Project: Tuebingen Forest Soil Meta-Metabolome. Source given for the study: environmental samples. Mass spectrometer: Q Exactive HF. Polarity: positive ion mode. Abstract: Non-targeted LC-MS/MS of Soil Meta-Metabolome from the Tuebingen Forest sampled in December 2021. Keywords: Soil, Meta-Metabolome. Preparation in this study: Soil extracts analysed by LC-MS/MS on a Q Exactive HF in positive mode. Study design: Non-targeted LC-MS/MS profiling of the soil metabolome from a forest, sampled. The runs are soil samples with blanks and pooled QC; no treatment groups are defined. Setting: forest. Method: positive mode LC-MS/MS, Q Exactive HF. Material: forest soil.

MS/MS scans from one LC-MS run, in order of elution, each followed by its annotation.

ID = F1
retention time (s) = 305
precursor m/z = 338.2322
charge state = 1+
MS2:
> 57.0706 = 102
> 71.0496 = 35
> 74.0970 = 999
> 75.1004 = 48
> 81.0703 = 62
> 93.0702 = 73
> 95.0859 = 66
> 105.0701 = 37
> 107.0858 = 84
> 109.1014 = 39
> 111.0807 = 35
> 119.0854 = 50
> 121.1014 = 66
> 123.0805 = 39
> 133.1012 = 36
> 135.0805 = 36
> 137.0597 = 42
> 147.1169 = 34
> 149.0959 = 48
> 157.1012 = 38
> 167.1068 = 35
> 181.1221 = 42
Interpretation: Composition C19H32NO4+; not identified further. Estimated probability 1.00.
Fragment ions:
181.1221 C11H17O2+ (loss of C8H15NO2)
149.0959 C10H13O+ (loss of C9H19NO3)
137.0597 C8H9O2+
119.0854 C9H11+
107.0858 C8H11+
95.0859 C7H11+
93.0702 C7H9+
81.0703 C6H9+
57.0706 C4H9+

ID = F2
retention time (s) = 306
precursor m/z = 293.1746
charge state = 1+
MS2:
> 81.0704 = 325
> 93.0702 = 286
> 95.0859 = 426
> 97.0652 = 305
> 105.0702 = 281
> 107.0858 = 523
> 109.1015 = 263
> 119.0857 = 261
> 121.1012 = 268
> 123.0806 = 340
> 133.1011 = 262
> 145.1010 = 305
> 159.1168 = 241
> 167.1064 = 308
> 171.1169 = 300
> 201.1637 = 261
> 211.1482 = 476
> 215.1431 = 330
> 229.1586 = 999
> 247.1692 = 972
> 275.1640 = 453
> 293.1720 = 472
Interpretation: Composition C17H25O4+; not identified further. Estimated probability 1.00.
Fragment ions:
293.1720 precursor
275.1640 C17H23O3+ (loss of H2O)
247.1692 C16H23O2+ (loss of CH2O2)
229.1586 C16H21O+ (loss of CH2O2 + H2O)
215.1431 C15H19O+ (loss of C2H6O3)
211.1482 C16H19+ (loss of CH6O4)
201.1637 C15H21+ (loss of C2H4O4)
167.1064 C10H15O2+ (loss of C7H10O2)
123.0806 C8H11O+ (loss of C9H14O3)
119.0857 C9H11+ (loss of C8H14O4)
109.1015 C8H13+ (loss of C9H12O4)
107.0858 C8H11+ (loss of C9H14O4)
105.0702 C8H9+ (loss of C9H16O4)
97.0652 C6H9O+ (loss of C11H16O3)
95.0859 C7H11+ (loss of C10H14O4)
93.0702 C7H9+
81.0704 C6H9+

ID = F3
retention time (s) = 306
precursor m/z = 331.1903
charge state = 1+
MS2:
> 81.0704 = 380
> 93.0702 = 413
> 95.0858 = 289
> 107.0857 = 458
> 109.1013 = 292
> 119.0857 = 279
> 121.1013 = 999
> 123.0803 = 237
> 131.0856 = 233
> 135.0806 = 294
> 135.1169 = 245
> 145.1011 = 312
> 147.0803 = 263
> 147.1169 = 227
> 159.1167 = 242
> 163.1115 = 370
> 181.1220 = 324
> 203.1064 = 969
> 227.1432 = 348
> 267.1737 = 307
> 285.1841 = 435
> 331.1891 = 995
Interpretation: Composition C20H27O4+; not identified further. Estimated probability 1.00.
Fragment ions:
331.1891 precursor
227.1432 C16H19O+ (loss of C4H8O3)
203.1064 C13H15O2+ (loss of C7H12O2)
181.1220 C11H17O2+ (loss of C9H10O2)
163.1115 C11H15O+ (loss of C9H12O3)
135.0806 C9H11O+ (loss of C11H16O3)
123.0803 C8H11O+
119.0857 C9H11+
109.1013 C8H13+
107.0857 C8H11+
95.0858 C7H11+
93.0702 C7H9+
81.0704 C6H9+

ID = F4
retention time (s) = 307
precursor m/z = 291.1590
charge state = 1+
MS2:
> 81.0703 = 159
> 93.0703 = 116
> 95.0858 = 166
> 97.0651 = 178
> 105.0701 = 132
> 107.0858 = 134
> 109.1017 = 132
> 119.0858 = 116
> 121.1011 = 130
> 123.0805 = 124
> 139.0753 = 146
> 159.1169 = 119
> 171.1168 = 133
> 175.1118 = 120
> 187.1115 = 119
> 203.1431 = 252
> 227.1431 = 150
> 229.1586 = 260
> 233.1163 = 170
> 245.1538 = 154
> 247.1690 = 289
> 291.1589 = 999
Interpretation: Ion C17H23O4+, likely [M+H]+ of C17H22O4; structure open. Estimated probability 0.92.
Fragment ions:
291.1589 precursor
247.1690 C16H23O2+ (loss of CO2)
245.1538 C16H21O2+ (loss of CH2O2)
229.1586 C16H21O+ (loss of CH2O3)
227.1431 C16H19O+ (loss of CH2O2 + H2O)
203.1431 C14H19O+ (loss of C3H4O3)
187.1115 C13H15O+ (loss of C4H8O3)
175.1118 C12H15O+ (loss of C5H8O3)
139.0753 C8H11O2+ (loss of C9H12O2)
123.0805 C8H11O+ (loss of C9H12O3)
119.0858 C9H11+ (loss of C8H12O4)
109.1017 C8H13+ (loss of C9H10O4)
107.0858 C8H11+ (loss of C9H12O4)
105.0701 C8H9+ (loss of C9H14O4)
97.0651 C6H9O+ (loss of C11H14O3)
95.0858 C7H11+ (loss of C10H12O4)
93.0703 C7H9+ (loss of C10H14O4)
81.0703 C6H9+

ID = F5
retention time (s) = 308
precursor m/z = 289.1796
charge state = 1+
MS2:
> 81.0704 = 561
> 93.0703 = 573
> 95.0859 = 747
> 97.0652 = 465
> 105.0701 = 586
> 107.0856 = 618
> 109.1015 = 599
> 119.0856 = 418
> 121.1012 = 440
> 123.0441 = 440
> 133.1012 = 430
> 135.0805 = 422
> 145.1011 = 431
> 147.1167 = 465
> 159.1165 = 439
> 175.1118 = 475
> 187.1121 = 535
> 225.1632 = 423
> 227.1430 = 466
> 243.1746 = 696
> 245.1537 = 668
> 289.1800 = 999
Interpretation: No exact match. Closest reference: 11-Ketotestosterone, CC12CCC(=O)C=C1CCC1C2C(=O)CC2(C)C(O)CCC12 ([M+H]+ 303.1955), shifted by -14.0157 (-CH2). That gives C18H24O3 ([M+H]+). Treat the relationship as a lead only.
Fragment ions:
289.1800 precursor
245.1537 C16H21O2+ (loss of C2H4O)
227.1430 C16H19O+ (loss of C2H6O2)
187.1121 C13H15O+ (loss of C5H10O2)
175.1118 C12H15O+ (loss of C6H10O2)
135.0805 C9H11O+ (loss of C9H14O2)
119.0856 C9H11+ (loss of C9H14O3)
107.0856 C8H11+ (loss of C10H14O3)
105.0701 C8H9+ (loss of C10H16O3)
97.0652 C6H9O+ (loss of C12H16O2)
95.0859 C7H11+ (loss of C11H14O3)
93.0703 C7H9+ (loss of C11H16O3)
81.0704 C6H9+

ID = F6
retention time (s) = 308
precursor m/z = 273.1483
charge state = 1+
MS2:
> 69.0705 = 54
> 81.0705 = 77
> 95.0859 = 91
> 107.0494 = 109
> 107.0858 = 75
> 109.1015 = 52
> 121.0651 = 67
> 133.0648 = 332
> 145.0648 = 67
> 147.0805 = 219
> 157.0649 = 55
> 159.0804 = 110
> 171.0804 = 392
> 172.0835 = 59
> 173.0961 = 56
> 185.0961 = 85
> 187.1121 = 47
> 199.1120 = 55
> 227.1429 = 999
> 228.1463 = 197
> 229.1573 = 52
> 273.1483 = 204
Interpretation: Composition C17H21O3+; not identified further. Estimated probability 1.00.
Fragment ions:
273.1483 precursor
227.1429 C16H19O+ (loss of CH2O2)
199.1120 C14H15O+ (loss of C3H6O2)
187.1121 C13H15O+ (loss of C4H6O2)
185.0961 C13H13O+ (loss of C4H8O2)
173.0961 C12H13O+ (loss of C5H8O2)
171.0804 C12H11O+ (loss of C5H10O2)
159.0804 C11H11O+ (loss of C6H10O2)
157.0649 C11H9O+ (loss of C6H12O2)
145.0648 C10H9O+ (loss of C7H12O2)
133.0648 C9H9O+ (loss of C8H12O2)
121.0651 C8H9O+ (loss of C9H12O2)
109.1015 C8H13+ (loss of C9H8O3)
107.0858 C8H11+ (loss of C9H10O3)
107.0494 C7H7O+ (loss of C10H14O2)
95.0859 C7H11+ (loss of C10H10O3)
81.0705 C6H9+ (loss of C11H12O3)
69.0705 C5H9+

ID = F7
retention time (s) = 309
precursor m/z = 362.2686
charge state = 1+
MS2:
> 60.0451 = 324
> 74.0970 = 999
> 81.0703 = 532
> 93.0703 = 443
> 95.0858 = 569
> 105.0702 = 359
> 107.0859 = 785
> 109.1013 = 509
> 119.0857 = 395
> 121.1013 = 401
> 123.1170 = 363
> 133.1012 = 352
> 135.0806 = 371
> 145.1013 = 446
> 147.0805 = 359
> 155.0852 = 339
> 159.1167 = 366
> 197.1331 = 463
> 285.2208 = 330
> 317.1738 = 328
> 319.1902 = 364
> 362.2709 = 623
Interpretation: Composition C22H36NO3+; not identified further. Estimated probability 1.00.
Fragment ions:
362.2709 precursor
285.2208 C20H29O+ (loss of C2H7NO2)
197.1331 C15H17+ (loss of C7H19NO3)
155.0852 C12H11+
135.0806 C9H11O+
119.0857 C9H11+
109.1013 C8H13+
107.0859 C8H11+
105.0702 C8H9+
95.0858 C7H11+
93.0703 C7H9+
81.0703 C6H9+

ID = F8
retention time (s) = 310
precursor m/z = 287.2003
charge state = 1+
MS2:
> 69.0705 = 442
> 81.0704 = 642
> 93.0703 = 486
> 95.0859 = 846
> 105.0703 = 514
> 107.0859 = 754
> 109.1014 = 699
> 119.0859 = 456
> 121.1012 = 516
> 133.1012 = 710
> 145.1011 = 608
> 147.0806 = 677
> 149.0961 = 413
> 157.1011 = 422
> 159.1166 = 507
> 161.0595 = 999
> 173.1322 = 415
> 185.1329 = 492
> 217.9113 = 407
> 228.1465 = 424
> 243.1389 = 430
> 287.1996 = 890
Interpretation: Composition C19H27O2+; not identified further. Estimated probability 1.00.
Fragment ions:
287.1996 precursor
243.1389 C16H19O2+ (loss of C3H8)
185.1329 C14H17+ (loss of C5H10O2)
161.0595 C10H9O2+ (loss of C9H18)
149.0961 C10H13O+ (loss of C9H14O)
119.0859 C9H11+ (loss of C10H16O2)
109.1014 C8H13+ (loss of C11H14O2)
107.0859 C8H11+ (loss of C11H16O2)
105.0703 C8H9+ (loss of C11H18O2)
95.0859 C7H11+ (loss of C12H16O2)
93.0703 C7H9+ (loss of C12H18O2)
81.0704 C6H9+
69.0705 C5H9+

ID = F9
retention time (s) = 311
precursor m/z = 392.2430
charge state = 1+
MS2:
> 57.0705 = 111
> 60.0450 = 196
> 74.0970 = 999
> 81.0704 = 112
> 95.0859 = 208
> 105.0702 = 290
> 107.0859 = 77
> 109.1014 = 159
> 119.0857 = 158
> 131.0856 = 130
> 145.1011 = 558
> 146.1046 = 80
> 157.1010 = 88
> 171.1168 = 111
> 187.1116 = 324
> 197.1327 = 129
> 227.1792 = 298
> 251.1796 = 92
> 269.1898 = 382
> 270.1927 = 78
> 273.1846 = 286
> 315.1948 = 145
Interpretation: Composition C22H34NO5+; not identified further. Estimated probability 1.00.
Fragment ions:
273.1846 C18H25O2+ (loss of C4H9NO3)
269.1898 C19H25O+ (loss of C3H9NO4)
251.1796 C19H23+ (loss of C3H11NO5)
227.1792 C17H23+ (loss of C5H11NO5)
197.1327 C15H17+ (loss of C7H17NO5)
187.1116 C13H15O+
119.0857 C9H11+
109.1014 C8H13+
107.0859 C8H11+
105.0702 C8H9+
95.0859 C7H11+
81.0704 C6H9+
57.0705 C4H9+

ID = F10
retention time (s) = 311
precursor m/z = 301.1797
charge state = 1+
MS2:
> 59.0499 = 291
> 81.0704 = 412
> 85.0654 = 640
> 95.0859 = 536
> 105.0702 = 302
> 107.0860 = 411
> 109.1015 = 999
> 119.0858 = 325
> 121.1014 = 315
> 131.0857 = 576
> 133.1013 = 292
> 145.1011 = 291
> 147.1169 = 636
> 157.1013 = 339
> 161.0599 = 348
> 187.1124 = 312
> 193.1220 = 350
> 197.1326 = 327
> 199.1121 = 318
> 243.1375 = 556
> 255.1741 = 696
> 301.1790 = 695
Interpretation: Composition C19H25O3+; not identified further. Estimated probability 0.99.
Fragment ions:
301.1790 precursor
255.1741 C18H23O+ (loss of CH2O2)
243.1375 C16H19O2+ (loss of C3H6O)
199.1121 C14H15O+ (loss of C5H10O2)
197.1326 C15H17+ (loss of C4H8O3)
193.1220 C12H17O2+ (loss of C7H8O)
187.1124 C13H15O+ (loss of C6H10O2)
161.0599 C10H9O2+ (loss of C9H16O)
119.0858 C9H11+ (loss of C10H14O3)
109.1015 C8H13+ (loss of C11H12O3)
107.0860 C8H11+ (loss of C11H14O3)
105.0702 C8H9+ (loss of C11H16O3)
95.0859 C7H11+
85.0654 C5H9O+
81.0704 C6H9+
59.0499 C3H7O+

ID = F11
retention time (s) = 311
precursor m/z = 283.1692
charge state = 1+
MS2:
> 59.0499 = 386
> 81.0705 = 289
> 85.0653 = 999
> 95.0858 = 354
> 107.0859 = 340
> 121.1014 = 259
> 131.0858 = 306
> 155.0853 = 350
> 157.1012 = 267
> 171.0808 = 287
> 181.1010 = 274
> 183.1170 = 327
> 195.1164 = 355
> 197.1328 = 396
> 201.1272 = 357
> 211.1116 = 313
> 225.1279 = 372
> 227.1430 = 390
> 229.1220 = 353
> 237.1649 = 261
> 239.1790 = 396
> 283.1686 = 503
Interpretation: Composition C19H23O2+; not identified further. Estimated probability 1.00.
Fragment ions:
283.1686 precursor
239.1790 C18H23+ (loss of CO2)
237.1649 C18H21+ (loss of CH2O2)
229.1220 C15H17O2+ (loss of C4H6)
227.1430 C16H19O+ (loss of C3H4O)
225.1279 C16H17O+ (loss of C3H6O)
211.1116 C15H15O+ (loss of C4H8O)
201.1272 C14H17O+ (loss of C5H6O)
197.1328 C15H17+ (loss of C4H6O2)
195.1164 C15H15+ (loss of C4H8O2)
183.1170 C14H15+ (loss of C5H8O2)
181.1010 C14H13+ (loss of C5H10O2)
171.0808 C12H11O+ (loss of C7H12O)
155.0853 C12H11+ (loss of C7H12O2)
107.0859 C8H11+ (loss of C11H12O2)
95.0858 C7H11+ (loss of C12H12O2)
85.0653 C5H9O+ (loss of C14H14O)
81.0705 C6H9+
59.0499 C3H7O+

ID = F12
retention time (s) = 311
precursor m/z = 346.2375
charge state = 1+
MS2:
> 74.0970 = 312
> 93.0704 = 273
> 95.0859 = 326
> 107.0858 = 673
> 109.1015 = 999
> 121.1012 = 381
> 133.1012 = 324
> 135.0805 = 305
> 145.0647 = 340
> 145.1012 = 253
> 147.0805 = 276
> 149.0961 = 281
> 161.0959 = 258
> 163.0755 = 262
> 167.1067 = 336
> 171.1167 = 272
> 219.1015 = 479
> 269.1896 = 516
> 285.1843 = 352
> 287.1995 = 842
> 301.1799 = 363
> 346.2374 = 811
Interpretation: Composition C21H32NO3+; not identified further. Estimated probability 0.99.
Fragment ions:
346.2374 precursor
301.1799 C19H25O3+ (loss of C2H7N)
269.1896 C19H25O+ (loss of C2H7NO2)
219.1015 C13H15O3+ (loss of C8H17N)
167.1067 C10H15O2+ (loss of C11H17NO)
163.0755 C10H11O2+ (loss of C11H21NO)
161.0959 C11H13O+ (loss of C10H19NO2)
149.0961 C10H13O+ (loss of C11H19NO2)
145.0647 C10H9O+
135.0805 C9H11O+
109.1015 C8H13+
107.0858 C8H11+
95.0859 C7H11+
93.0704 C7H9+

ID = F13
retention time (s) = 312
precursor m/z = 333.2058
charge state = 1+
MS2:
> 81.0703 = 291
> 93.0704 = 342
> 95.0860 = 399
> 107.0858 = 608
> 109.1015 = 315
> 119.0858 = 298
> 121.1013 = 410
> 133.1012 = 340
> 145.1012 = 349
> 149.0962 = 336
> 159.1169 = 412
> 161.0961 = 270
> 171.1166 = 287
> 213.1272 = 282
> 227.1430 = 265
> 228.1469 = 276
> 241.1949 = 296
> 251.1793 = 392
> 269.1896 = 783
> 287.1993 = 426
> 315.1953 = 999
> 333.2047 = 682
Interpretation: Composition C20H29O4+; not identified further. Estimated probability 1.00.
Fragment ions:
333.2047 precursor
315.1953 C20H27O3+ (loss of H2O)
269.1896 C19H25O+ (loss of CH2O2 + H2O)
251.1793 C19H23+ (loss of CH6O4)
241.1949 C18H25+ (loss of C2H4O4)
227.1430 C16H19O+ (loss of C4H10O3)
213.1272 C15H17O+ (loss of C5H12O3)
161.0961 C11H13O+ (loss of C9H16O3)
149.0962 C10H13O+ (loss of C10H16O3)
119.0858 C9H11+
109.1015 C8H13+
107.0858 C8H11+
95.0860 C7H11+
93.0704 C7H9+
81.0703 C6H9+

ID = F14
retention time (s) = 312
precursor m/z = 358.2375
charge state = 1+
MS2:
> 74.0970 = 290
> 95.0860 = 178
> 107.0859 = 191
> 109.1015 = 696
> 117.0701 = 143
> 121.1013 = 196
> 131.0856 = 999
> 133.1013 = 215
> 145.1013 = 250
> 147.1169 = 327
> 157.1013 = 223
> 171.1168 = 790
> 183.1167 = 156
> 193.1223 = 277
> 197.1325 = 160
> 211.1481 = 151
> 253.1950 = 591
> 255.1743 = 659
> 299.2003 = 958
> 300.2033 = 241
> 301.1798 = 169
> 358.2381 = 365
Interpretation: Ion C22H32NO3+, likely [M+H]+ of C22H31NO3; structure open. Estimated probability 0.81.
Fragment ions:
358.2381 precursor
301.1798 C19H25O3+ (loss of C3H7N)
299.2003 C20H27O2+ (loss of C2H5NO)
255.1743 C18H23O+ (loss of C4H9NO2)
253.1950 C19H25+ (loss of C3H7NO3)
211.1481 C16H19+ (loss of C6H13NO3)
197.1325 C15H17+ (loss of C7H15NO3)
193.1223 C12H17O2+ (loss of C10H15NO)
183.1167 C14H15+ (loss of C8H17NO3)
117.0701 C9H9+
109.1015 C8H13+
107.0859 C8H11+
95.0860 C7H11+
74.0970 C4H12N+

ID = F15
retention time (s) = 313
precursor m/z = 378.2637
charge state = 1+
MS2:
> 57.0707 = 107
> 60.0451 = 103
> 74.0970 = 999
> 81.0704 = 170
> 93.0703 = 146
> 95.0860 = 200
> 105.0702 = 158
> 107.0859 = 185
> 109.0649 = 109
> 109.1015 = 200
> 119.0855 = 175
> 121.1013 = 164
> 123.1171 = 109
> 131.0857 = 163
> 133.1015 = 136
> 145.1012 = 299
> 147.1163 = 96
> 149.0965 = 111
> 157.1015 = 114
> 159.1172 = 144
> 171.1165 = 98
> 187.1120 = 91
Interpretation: Composition C22H36NO4+; not identified further. Estimated probability 1.00.
Fragment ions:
187.1120 C13H15O+ (loss of C9H21NO3)
149.0965 C10H13O+
119.0855 C9H11+
109.1015 C8H13+
109.0649 C7H9O+
107.0859 C8H11+
105.0702 C8H9+
95.0860 C7H11+
93.0703 C7H9+
81.0704 C6H9+
74.0970 C4H12N+
60.0451 C2H6NO+
57.0707 C4H9+

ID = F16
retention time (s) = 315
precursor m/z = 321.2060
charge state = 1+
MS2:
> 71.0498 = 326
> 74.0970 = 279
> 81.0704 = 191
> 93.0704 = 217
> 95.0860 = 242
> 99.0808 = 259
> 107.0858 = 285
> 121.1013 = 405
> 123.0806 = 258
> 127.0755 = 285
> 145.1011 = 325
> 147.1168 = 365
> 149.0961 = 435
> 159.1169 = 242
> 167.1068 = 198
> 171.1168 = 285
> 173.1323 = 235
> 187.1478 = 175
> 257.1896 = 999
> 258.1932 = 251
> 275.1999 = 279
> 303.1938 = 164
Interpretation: Composition C19H29O4+; not identified further. Estimated probability 0.99.
Fragment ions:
257.1896 C18H25O+ (loss of CH2O2 + H2O)
187.1478 C14H19+ (loss of C5H10O4)
167.1068 C10H15O2+ (loss of C9H14O2)
149.0961 C10H13O+ (loss of C9H16O3)
127.0755 C7H11O2+ (loss of C12H18O2)
123.0806 C8H11O+ (loss of C11H18O3)
107.0858 C8H11+
99.0808 C6H11O+
95.0860 C7H11+
93.0704 C7H9+
81.0704 C6H9+
71.0498 C4H7O+

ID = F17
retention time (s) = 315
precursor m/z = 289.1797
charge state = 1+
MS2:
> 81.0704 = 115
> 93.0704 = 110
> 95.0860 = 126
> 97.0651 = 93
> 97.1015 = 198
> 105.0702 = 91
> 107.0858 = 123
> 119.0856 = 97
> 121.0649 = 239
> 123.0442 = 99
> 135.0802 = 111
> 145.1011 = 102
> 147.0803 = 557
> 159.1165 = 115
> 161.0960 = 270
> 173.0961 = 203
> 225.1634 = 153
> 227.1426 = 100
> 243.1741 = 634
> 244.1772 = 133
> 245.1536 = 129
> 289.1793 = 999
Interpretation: Composition C18H25O3+; not identified further. Estimated probability 1.00.
Fragment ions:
289.1793 precursor
245.1536 C16H21O2+ (loss of C2H4O)
243.1741 C17H23O+ (loss of CH2O2)
227.1426 C16H19O+ (loss of C2H6O2)
225.1634 C17H21+ (loss of CH2O2 + H2O)
173.0961 C12H13O+ (loss of C6H12O2)
161.0960 C11H13O+ (loss of C7H12O2)
135.0802 C9H11O+ (loss of C9H14O2)
123.0442 C7H7O2+ (loss of C11H18O)
121.0649 C8H9O+ (loss of C10H16O2)
119.0856 C9H11+ (loss of C9H14O3)
107.0858 C8H11+ (loss of C10H14O3)
105.0702 C8H9+ (loss of C10H16O3)
97.1015 C7H13+ (loss of C11H12O3)
97.0651 C6H9O+ (loss of C12H16O2)
95.0860 C7H11+ (loss of C11H14O3)
93.0704 C7H9+ (loss of C11H16O3)
81.0704 C6H9+

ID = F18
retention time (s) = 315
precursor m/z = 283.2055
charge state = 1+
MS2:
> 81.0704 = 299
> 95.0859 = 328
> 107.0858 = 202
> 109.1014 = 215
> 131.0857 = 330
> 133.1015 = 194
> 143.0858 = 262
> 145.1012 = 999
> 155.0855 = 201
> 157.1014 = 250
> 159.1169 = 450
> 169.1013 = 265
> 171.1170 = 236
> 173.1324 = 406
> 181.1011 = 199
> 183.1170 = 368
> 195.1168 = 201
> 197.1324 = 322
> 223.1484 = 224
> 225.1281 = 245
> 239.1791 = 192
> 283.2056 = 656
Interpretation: Composition C20H27O+; not identified further. Estimated probability 1.00.
Fragment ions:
283.2056 precursor
239.1791 C18H23+ (loss of C2H4O)
225.1281 C16H17O+ (loss of C4H10)
223.1484 C17H19+ (loss of C3H8O)
197.1324 C15H17+ (loss of C5H10O)
195.1168 C15H15+ (loss of C5H12O)
183.1170 C14H15+ (loss of C6H12O)
181.1011 C14H13+ (loss of C6H14O)
169.1013 C13H13+ (loss of C7H14O)
155.0855 C12H11+ (loss of C8H16O)
143.0858 C11H11+ (loss of C9H16O)
109.1014 C8H13+ (loss of C12H14O)
107.0858 C8H11+ (loss of C12H16O)
95.0859 C7H11+ (loss of C13H16O)
81.0704 C6H9+

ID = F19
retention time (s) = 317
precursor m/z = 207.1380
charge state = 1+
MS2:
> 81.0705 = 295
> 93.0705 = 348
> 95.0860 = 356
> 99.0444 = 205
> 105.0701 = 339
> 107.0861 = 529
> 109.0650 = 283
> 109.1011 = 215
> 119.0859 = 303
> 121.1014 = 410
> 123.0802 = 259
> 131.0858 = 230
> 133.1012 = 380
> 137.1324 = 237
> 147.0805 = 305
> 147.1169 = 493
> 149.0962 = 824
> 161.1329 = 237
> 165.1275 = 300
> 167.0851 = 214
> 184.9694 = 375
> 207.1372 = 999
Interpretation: Composition C13H19O2+; not identified further. Estimated probability 1.00.
Fragment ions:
207.1372 precursor
165.1275 C11H17O+ (loss of C2H2O)
161.1329 C12H17+ (loss of CH2O2)
149.0962 C10H13O+ (loss of C3H6O)
137.1324 C10H17+ (loss of C3H2O2)
123.0802 C8H11O+ (loss of C5H8O)
119.0859 C9H11+ (loss of C4H8O2)
109.1011 C8H13+ (loss of C5H6O2)
109.0650 C7H9O+ (loss of C6H10O)
107.0861 C8H11+ (loss of C5H8O2)
105.0701 C8H9+ (loss of C5H10O2)
99.0444 C5H7O2+ (loss of C8H12)
95.0860 C7H11+ (loss of C6H8O2)
93.0705 C7H9+ (loss of C6H10O2)
81.0705 C6H9+ (loss of C7H10O2)

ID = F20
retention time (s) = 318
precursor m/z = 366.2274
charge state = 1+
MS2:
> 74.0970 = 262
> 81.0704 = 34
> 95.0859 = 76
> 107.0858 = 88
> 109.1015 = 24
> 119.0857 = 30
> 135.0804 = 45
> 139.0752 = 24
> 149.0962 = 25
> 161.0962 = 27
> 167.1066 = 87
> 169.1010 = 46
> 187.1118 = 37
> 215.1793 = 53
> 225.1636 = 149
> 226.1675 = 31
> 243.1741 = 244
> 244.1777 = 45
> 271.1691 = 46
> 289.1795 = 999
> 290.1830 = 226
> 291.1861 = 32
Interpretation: Composition C20H32NO5+; not identified further. Estimated probability 1.00.
Fragment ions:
289.1795 C18H25O3+ (loss of C2H7NO2)
271.1691 C18H23O2+ (loss of C2H9NO3)
243.1741 C17H23O+ (loss of C3H9NO4)
225.1636 C17H21+ (loss of C3H11NO5)
215.1793 C16H23+ (loss of C4H9NO5)
169.1010 C13H13+ (loss of C7H19NO5)
167.1066 C10H15O2+ (loss of C10H17NO3)
135.0804 C9H11O+
107.0858 C8H11+
95.0859 C7H11+

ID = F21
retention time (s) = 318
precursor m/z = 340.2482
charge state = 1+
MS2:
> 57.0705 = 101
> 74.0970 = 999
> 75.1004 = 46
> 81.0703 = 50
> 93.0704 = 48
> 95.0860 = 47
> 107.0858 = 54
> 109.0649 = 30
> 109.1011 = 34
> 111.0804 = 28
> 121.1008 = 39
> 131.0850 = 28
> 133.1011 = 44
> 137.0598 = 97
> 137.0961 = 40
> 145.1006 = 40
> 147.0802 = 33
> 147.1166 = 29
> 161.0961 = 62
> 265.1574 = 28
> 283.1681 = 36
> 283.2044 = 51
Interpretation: Composition C19H34NO4+; not identified further. Estimated probability 1.00.
Fragment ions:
161.0961 C11H13O+ (loss of C8H21NO3)
137.0961 C9H13O+
137.0598 C8H9O2+
107.0858 C8H11+
95.0860 C7H11+
93.0704 C7H9+
81.0703 C6H9+
57.0705 C4H9+

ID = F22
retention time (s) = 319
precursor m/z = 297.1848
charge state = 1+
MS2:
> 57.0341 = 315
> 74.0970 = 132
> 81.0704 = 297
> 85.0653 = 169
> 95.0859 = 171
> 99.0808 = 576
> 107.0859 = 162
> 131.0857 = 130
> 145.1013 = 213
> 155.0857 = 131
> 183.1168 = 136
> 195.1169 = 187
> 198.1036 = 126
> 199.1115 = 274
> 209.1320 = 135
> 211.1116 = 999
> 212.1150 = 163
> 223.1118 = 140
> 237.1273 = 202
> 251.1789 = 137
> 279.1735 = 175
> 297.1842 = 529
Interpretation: Composition C20H25O2+; not identified further. Estimated probability 1.00.
Fragment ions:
297.1842 precursor
251.1789 C19H23+ (loss of CH2O2)
237.1273 C17H17O+ (loss of C3H8O)
223.1118 C16H15O+ (loss of C4H10O)
211.1116 C15H15O+ (loss of C5H10O)
209.1320 C16H17+ (loss of C4H8O2)
199.1115 C14H15O+ (loss of C6H10O)
198.1036 C14H14O+•
195.1169 C15H15+ (loss of C5H10O2)
183.1168 C14H15+ (loss of C6H10O2)
155.0857 C12H11+ (loss of C8H14O2)
107.0859 C8H11+ (loss of C12H14O2)
99.0808 C6H11O+ (loss of C14H14O)
95.0859 C7H11+
85.0653 C5H9O+
81.0704 C6H9+
57.0341 C3H5O+

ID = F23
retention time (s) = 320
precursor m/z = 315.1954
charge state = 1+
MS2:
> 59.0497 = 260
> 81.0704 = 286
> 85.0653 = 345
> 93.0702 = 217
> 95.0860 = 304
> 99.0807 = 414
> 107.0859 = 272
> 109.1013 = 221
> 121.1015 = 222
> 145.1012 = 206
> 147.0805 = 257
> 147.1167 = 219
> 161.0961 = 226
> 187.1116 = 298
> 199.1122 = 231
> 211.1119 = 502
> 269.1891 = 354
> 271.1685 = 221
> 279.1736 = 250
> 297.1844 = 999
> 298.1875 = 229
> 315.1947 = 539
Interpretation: Composition C20H27O3+; not identified further. Estimated probability 0.99.
Fragment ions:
315.1947 precursor
297.1844 C20H25O2+ (loss of H2O)
211.1119 C15H15O+ (loss of C5H12O2)
199.1122 C14H15O+ (loss of C6H12O2)
187.1116 C13H15O+ (loss of C7H12O2)
161.0961 C11H13O+ (loss of C9H14O2)
109.1013 C8H13+
107.0859 C8H11+
99.0807 C6H11O+
95.0860 C7H11+
93.0702 C7H9+
85.0653 C5H9O+
81.0704 C6H9+
59.0497 C3H7O+

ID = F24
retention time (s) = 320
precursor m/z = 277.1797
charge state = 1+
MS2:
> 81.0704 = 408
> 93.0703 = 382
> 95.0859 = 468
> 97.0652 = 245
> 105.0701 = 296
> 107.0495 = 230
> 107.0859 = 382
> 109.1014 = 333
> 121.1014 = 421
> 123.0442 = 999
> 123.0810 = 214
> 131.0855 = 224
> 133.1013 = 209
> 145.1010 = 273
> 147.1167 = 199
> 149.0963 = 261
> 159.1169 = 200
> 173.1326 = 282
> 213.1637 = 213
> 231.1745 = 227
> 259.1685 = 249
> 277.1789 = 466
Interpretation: Composition C17H25O3+; not identified further. Estimated probability 1.00.
Fragment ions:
277.1789 precursor
231.1745 C16H23O+ (loss of CH2O2)
213.1637 C16H21+ (loss of CH2O2 + H2O)
149.0963 C10H13O+ (loss of C7H12O2)
123.0810 C8H11O+ (loss of C9H14O2)
123.0442 C7H7O2+ (loss of C10H18O)
109.1014 C8H13+ (loss of C9H12O3)
107.0859 C8H11+ (loss of C9H14O3)
107.0495 C7H7O+ (loss of C10H18O2)
105.0701 C8H9+ (loss of C9H16O3)
97.0652 C6H9O+ (loss of C11H16O2)
95.0859 C7H11+ (loss of C10H14O3)
93.0703 C7H9+ (loss of C10H16O3)
81.0704 C6H9+ (loss of C11H16O3)

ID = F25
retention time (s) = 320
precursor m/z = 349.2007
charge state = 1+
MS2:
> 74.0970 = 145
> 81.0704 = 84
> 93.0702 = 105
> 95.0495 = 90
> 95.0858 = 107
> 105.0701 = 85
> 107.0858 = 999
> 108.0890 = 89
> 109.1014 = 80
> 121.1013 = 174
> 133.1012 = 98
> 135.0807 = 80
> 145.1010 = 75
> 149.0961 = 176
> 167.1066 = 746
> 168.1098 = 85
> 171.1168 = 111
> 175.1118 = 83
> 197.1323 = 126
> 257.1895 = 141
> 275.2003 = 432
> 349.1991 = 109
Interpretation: Composition C20H29O5+; not identified further. Estimated probability 1.00.
Fragment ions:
349.1991 precursor
275.2003 C18H27O2+ (loss of C2H2O3)
257.1895 C18H25O+ (loss of C2H4O4)
197.1323 C15H17+ (loss of C5H12O5)
175.1118 C12H15O+ (loss of C8H14O4)
167.1066 C10H15O2+ (loss of C10H14O3)
149.0961 C10H13O+
135.0807 C9H11O+
109.1014 C8H13+
107.0858 C8H11+
105.0701 C8H9+
95.0858 C7H11+
95.0495 C6H7O+
93.0702 C7H9+
81.0704 C6H9+
